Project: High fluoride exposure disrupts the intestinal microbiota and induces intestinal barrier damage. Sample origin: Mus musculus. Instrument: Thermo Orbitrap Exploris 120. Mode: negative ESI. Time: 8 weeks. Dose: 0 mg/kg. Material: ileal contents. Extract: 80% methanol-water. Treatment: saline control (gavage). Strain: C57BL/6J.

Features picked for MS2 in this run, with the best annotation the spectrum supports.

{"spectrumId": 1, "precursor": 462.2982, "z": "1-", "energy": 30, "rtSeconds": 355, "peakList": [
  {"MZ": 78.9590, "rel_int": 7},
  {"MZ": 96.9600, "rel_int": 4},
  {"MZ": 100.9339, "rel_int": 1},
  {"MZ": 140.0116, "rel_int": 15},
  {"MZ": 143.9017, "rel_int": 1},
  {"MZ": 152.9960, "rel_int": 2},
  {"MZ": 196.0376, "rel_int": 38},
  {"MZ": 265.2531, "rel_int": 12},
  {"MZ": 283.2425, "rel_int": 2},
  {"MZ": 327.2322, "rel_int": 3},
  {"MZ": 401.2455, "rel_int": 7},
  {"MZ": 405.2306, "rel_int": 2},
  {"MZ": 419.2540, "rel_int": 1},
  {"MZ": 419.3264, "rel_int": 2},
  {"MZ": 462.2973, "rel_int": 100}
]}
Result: Ion formula C23H45NO6P-; adduct and structure open. Likely class: Glycerophospholipids. Confidence 0.99.
Peak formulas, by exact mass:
462.2973: C23H45NO6P- (precursor)
401.2455: C21H38O5P-
327.2322: C22H31O2-
283.2425: C21H31-
265.2531: C18H33O-
196.0376: C5H11NO5P-
152.9960: C3H6O5P-
140.0116: C2H7NO4P-
78.9590: O3P-

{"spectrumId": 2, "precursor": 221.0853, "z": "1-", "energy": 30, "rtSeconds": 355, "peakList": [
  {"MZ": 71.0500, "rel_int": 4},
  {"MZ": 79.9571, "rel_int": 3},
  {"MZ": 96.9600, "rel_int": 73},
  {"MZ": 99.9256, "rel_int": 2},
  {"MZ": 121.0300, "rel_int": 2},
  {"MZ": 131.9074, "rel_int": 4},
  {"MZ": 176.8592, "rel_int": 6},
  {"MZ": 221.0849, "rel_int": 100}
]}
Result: Likely formula C9H18O4S ([M-H]-, ion C9H17O4S-). Likely class: Organic sulfuric acids and derivatives. Confidence 0.90.
Peak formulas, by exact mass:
221.0849: C9H17O4S- (precursor)
96.9600: HO4S-
71.0500: C4H7O-

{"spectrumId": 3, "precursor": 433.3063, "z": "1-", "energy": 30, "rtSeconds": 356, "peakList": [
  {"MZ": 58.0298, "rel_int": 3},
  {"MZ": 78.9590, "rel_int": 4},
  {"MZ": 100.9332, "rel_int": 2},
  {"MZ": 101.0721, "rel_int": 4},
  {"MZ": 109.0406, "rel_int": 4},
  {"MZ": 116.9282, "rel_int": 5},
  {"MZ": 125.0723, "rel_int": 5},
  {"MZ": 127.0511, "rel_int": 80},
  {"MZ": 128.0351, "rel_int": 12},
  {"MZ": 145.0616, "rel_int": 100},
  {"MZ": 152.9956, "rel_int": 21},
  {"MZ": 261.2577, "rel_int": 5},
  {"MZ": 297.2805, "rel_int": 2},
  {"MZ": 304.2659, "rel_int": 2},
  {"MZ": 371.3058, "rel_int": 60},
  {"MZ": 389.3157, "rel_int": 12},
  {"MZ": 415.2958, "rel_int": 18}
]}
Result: Likely formula C25H42N2O4 ([M-H]-, ion C25H41N2O4-). Likely class: Carboxylic acids and derivatives. Confidence 0.98.
Peak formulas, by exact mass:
415.2958: C25H39N2O3-
389.3157: C24H41N2O2-
371.3058: C24H39N2O-
261.2577: C19H33-
145.0616: C5H9N2O3-
128.0351: C5H6NO3-
127.0511: C5H7N2O2-
125.0723: C6H9N2O-
101.0721: C4H9N2O-

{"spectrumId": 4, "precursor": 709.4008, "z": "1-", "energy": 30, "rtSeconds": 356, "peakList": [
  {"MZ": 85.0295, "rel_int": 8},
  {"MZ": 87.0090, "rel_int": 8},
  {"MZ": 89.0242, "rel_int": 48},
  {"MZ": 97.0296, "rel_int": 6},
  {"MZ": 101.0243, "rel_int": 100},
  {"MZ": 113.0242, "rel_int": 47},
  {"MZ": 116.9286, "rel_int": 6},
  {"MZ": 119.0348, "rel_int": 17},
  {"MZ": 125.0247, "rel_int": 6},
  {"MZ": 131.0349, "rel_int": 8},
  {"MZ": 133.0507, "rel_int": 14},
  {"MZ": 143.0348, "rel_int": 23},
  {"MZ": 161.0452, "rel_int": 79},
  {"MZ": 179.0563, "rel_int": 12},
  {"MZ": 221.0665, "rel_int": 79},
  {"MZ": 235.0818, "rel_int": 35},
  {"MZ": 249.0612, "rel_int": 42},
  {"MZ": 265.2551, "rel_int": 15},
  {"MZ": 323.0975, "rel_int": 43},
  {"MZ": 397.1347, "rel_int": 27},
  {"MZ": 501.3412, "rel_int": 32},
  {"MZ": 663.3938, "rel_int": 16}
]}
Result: Ion formula C34H61O15-; adduct and structure open. Confidence 0.97.
Peak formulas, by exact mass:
663.3938: C33H59O13-
501.3412: C27H49O8-
397.1347: C15H25O12-
323.0975: C12H19O10-
249.0612: C9H13O8-
235.0818: C9H15O7-
221.0665: C8H13O7-
179.0563: C6H11O6-
161.0452: C6H9O5-
143.0348: C6H7O4-
133.0507: C5H9O4-
131.0349: C5H7O4-
125.0247: C6H5O3-
119.0348: C4H7O4-
113.0242: C5H5O3-
101.0243: C4H5O3-
97.0296: C5H5O2-
89.0242: C3H5O3-
87.0090: C3H3O3-
85.0295: C4H5O2-

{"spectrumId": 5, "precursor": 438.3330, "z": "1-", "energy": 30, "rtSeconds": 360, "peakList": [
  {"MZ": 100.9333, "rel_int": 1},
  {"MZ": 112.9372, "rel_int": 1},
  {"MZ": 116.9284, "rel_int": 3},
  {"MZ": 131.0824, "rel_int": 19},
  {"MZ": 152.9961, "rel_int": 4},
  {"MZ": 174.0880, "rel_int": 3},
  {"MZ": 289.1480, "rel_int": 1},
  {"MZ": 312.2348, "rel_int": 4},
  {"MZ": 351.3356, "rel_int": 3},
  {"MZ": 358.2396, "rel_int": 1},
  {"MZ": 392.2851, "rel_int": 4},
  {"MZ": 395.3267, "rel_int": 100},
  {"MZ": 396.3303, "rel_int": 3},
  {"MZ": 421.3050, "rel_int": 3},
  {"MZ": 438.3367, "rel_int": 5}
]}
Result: Likely formula C24H45N3O4 ([M-H]-, ion C24H44N3O4-). Likely class: Carboxylic acids and derivatives. Confidence 1.00.
Peak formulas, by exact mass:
438.3367: C24H44N3O4- (precursor)
395.3267: C23H43N2O3-
131.0824: C5H11N2O2-

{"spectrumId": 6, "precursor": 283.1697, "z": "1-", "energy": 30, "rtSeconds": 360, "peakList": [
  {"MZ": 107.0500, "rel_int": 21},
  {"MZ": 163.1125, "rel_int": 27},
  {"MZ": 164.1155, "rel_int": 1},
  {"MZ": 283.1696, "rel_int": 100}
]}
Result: Likely formula C19H24O2 ([M-H]-, ion C19H23O2-). Likely class: Benzene and substituted derivatives. Confidence 0.99.
Peak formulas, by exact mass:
283.1696: C19H23O2- (precursor)
163.1125: C11H15O-
107.0500: C7H7O-
Chance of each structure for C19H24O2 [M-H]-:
Cc1ccc(O)c(Cc2cc(C)cc(C(C)(C)C)c2O)c1: 0.47
none of these: 0.53

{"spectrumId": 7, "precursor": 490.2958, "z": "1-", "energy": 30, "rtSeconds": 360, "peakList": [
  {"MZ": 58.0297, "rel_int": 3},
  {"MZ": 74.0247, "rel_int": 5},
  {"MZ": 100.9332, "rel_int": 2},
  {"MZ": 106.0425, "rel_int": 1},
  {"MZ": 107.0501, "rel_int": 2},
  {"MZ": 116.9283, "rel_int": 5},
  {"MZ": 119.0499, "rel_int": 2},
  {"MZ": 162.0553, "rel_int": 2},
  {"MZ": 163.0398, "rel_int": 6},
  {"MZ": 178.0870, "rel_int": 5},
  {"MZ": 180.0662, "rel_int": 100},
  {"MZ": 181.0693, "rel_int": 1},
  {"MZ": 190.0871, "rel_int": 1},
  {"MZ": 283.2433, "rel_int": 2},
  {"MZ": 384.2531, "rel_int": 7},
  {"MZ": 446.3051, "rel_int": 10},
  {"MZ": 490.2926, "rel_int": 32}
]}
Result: Likely formula C31H41NO4 ([M-H]-, ion C31H40NO4-). Likely class: Carboxylic acids and derivatives. Confidence 0.99.
Peak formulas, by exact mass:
490.2926: C31H40NO4- (precursor)
446.3051: C30H40NO2-
384.2531: C24H34NO3-
180.0662: C9H10NO3-
178.0870: C10H12NO2-
163.0398: C9H7O3-
74.0247: C2H4NO2-

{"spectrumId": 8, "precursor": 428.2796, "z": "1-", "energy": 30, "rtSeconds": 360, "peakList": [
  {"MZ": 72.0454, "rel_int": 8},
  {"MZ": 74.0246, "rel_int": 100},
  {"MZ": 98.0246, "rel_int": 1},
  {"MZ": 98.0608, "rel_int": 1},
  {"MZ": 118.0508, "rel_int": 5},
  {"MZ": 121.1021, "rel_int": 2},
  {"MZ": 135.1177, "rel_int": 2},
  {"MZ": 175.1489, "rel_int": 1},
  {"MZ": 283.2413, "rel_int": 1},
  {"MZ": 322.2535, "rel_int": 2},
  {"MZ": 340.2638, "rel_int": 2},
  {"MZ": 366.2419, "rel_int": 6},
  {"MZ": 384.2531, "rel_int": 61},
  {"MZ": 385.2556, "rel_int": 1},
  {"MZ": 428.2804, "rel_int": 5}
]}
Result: Likely formula C26H39NO4 ([M-H]-, ion C26H38NO4-). Likely class: Carboxylic acids and derivatives. Confidence 0.99.
Peak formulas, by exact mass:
428.2804: C26H38NO4- (precursor)
384.2531: C24H34NO3-
118.0508: C4H8NO3-
74.0246: C2H4NO2-
72.0454: C3H6NO-

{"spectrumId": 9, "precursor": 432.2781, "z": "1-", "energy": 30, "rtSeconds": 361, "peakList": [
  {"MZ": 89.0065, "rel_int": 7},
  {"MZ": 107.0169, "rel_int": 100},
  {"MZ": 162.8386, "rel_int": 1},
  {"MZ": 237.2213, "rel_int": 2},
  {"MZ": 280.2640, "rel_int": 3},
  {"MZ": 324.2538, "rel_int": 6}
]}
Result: Likely formula C22H43NO5S ([M-H]-, ion C22H42NO5S-). Confidence 0.97.
Peak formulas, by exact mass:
324.2538: C19H34NO3-
107.0169: C3H7O2S-
89.0065: C3H5OS-
Chance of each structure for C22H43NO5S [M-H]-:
CCCCCCCCCCCCCCCC(=O)NC(CSCC(O)CO)C(=O)O: 0.49
CCCCCCCCCCCCCCCC(=O)NC(CSC(CO)CO)C(=O)O: 0.06
none of these: 0.45

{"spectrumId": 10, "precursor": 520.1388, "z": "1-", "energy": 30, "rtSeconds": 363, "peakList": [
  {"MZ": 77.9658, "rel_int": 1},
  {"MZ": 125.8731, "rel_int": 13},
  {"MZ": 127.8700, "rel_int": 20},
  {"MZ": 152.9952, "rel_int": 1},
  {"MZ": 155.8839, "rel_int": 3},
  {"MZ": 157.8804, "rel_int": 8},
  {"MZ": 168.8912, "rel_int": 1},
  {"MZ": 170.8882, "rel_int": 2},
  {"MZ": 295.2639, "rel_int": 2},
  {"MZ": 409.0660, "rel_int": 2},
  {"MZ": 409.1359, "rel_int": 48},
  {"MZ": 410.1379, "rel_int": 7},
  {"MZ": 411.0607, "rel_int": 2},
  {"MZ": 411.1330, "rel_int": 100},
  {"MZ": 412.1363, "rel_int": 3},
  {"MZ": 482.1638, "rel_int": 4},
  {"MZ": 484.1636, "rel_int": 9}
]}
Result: Unknown.

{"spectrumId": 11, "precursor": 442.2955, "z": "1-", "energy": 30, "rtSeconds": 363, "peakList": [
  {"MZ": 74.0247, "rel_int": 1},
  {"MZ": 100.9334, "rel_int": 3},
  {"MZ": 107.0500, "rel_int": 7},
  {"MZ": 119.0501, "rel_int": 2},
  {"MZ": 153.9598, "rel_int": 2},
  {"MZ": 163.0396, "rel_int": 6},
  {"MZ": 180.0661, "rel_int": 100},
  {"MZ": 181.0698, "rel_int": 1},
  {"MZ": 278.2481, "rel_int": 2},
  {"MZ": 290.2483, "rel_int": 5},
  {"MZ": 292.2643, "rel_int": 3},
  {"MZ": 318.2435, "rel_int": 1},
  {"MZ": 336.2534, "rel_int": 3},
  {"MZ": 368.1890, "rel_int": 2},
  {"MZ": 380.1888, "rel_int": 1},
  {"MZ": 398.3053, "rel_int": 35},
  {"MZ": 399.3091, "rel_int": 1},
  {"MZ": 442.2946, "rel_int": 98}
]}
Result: Ion formula C27H40NO4-; adduct and structure open. Likely class: Carboxylic acids and derivatives. Confidence 1.00.
Peak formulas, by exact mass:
442.2946: C27H40NO4- (precursor)
398.3053: C26H40NO2-
290.2483: C19H32NO-
180.0661: C9H10NO3-
163.0396: C9H7O3-
107.0500: C7H7O-

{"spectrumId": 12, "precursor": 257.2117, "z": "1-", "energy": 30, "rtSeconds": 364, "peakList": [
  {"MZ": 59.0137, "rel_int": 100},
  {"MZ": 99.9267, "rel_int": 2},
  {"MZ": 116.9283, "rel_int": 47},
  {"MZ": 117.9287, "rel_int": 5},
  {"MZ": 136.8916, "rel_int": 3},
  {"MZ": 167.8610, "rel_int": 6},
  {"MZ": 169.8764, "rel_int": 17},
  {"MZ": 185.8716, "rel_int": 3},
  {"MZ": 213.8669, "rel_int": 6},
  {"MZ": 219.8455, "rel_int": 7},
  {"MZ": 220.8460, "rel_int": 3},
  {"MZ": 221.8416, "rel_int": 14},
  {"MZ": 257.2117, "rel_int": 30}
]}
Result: Ion formula C15H29O3-; adduct and structure open. Likely class: Fatty Acyls. Confidence 0.96.
Peak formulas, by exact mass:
257.2117: C15H29O3- (precursor)
59.0137: C2H3O2-

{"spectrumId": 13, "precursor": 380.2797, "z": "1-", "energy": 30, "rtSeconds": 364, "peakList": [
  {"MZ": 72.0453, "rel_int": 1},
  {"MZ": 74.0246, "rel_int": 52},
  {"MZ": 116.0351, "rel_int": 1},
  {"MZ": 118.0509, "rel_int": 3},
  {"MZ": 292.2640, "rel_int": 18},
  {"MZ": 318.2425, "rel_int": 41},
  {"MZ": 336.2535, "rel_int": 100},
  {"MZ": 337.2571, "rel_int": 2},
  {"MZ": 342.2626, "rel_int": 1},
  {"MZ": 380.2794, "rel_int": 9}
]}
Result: Ion formula C22H38NO4-; adduct and structure open. Likely class: Carboxylic acids and derivatives. Possibly formed in the source. Confidence 1.00.
Peak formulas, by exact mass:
380.2794: C22H38NO4- (precursor)
336.2535: C20H34NO3-
318.2425: C20H32NO2-
292.2640: C19H34NO-
74.0246: C2H4NO2-

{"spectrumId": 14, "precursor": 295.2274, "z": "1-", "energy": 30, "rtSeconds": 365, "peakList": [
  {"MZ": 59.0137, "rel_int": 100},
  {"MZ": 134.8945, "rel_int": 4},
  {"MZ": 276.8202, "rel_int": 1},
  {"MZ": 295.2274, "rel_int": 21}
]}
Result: Ion formula C18H31O3-; adduct and structure open. Confidence 0.98.
Peak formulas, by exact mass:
295.2274: C18H31O3- (precursor)
59.0137: C2H3O2-

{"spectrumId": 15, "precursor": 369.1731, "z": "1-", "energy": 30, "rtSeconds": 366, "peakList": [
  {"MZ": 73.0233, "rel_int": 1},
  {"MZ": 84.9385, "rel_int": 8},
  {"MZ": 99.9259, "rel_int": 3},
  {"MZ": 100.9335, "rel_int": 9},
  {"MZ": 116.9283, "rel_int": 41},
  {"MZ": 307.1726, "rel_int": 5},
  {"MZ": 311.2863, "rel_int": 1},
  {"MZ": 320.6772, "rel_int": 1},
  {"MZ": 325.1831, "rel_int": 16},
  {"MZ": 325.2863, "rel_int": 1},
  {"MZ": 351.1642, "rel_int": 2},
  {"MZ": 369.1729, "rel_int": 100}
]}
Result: Unassigned.

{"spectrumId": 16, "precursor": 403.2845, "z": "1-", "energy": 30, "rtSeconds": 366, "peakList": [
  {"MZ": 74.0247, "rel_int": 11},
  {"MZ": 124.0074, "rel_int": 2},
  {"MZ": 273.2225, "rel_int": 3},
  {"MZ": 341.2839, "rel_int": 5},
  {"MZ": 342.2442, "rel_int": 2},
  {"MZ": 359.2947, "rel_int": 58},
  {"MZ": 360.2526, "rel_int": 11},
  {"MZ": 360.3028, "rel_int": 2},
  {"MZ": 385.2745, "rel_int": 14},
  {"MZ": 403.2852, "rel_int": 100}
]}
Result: Likely formula C25H40O4 ([M-H]-, ion C25H39O4-). Confidence 0.95.
Peak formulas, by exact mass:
403.2852: C25H39O4- (precursor)
385.2745: C25H37O3-
359.2947: C24H39O2-
341.2839: C24H37O-
273.2225: C19H29O-

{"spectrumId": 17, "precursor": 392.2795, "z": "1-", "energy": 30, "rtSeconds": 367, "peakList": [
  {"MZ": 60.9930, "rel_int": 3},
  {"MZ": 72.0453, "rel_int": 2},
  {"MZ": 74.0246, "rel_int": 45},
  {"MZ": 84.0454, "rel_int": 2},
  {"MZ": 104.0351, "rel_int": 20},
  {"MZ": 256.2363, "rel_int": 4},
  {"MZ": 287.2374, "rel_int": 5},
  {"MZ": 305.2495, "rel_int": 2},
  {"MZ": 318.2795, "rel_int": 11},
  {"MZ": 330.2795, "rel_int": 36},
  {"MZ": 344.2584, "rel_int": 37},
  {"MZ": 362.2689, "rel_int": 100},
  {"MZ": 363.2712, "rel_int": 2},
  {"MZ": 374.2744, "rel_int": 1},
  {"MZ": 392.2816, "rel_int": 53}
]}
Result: Likely formula C23H39NO4 ([M-H]-, ion C23H38NO4-). Likely class: Carboxylic acids and derivatives. Confidence 0.99.
Peak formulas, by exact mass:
392.2816: C23H38NO4- (precursor)
362.2689: C22H36NO3-
344.2584: C22H34NO2-
330.2795: C22H36NO-
318.2795: C21H36NO-
287.2374: C20H31O-
104.0351: C3H6NO3-
74.0246: C2H4NO2-

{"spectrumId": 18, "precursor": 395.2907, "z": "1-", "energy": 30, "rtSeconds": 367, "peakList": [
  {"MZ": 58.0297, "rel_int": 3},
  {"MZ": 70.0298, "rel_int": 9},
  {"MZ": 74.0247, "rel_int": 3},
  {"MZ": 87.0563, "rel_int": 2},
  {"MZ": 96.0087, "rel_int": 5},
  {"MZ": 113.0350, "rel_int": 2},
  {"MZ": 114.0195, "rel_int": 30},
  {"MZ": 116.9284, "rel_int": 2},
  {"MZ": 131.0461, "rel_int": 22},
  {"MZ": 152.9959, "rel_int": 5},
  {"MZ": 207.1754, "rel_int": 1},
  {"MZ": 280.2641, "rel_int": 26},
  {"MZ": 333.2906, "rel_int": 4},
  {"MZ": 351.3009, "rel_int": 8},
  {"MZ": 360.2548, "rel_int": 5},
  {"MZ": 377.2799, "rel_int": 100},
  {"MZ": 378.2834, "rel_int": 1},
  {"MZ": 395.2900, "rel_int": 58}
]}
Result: Ion formula C22H39N2O4-; adduct and structure open. Likely class: Carboxylic acids and derivatives. Confidence 1.00.
Peak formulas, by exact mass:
395.2900: C22H39N2O4- (precursor)
377.2799: C22H37N2O3-
351.3009: C21H39N2O2-
280.2641: C18H34NO-
131.0461: C4H7N2O3-
114.0195: C4H4NO3-
96.0087: C4H2NO2-
70.0298: C3H4NO-

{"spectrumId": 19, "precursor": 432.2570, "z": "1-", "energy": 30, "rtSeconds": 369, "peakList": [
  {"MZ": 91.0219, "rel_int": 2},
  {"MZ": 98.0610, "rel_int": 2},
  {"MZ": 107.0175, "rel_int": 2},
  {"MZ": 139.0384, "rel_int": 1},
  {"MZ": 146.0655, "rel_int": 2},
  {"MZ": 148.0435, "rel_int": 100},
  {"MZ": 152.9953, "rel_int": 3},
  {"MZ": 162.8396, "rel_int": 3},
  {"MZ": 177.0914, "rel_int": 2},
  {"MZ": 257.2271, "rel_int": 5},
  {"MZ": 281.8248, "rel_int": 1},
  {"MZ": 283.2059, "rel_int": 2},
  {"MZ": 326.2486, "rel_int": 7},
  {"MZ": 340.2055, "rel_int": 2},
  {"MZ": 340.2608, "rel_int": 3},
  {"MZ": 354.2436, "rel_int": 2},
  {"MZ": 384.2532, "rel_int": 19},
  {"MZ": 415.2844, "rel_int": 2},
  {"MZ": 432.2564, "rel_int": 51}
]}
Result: Likely formula C25H39NO3S ([M-H]-, ion C25H38NO3S-). Likely class: Carboxylic acids and derivatives. Confidence 0.92.
Peak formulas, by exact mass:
432.2564: C25H38NO3S- (precursor)
384.2532: C24H34NO3-
326.2486: C22H32NO-
257.2271: C19H29-
148.0435: C5H10NO2S-

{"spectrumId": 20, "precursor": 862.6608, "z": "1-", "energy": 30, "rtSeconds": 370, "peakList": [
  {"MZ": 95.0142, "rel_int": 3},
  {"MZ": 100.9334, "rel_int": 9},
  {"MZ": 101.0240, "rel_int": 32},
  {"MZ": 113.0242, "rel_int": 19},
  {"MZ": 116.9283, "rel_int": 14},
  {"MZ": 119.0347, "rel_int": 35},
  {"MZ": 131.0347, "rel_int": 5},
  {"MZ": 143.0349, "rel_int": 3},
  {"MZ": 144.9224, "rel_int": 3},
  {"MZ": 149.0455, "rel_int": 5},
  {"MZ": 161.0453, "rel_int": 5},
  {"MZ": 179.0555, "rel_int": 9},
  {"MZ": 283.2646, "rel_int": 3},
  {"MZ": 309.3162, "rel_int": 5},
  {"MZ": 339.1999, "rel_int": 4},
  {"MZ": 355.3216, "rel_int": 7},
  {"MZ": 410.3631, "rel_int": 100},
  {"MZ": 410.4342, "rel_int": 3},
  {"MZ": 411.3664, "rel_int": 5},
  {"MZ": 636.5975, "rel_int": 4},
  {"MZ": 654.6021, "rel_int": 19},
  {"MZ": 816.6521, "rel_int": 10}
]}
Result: Ion formula C47H92NO12-; adduct and structure open. Confidence 0.98.
Peak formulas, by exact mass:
654.6021: C40H80NO5-
410.3631: C25H48NO3-
355.3216: C22H43O3-
309.3162: C21H41O-
179.0555: C6H11O6-
161.0453: C6H9O5-
149.0455: C5H9O5-
131.0347: C5H7O4-
119.0347: C4H7O4-
113.0242: C5H5O3-
101.0240: C4H5O3-
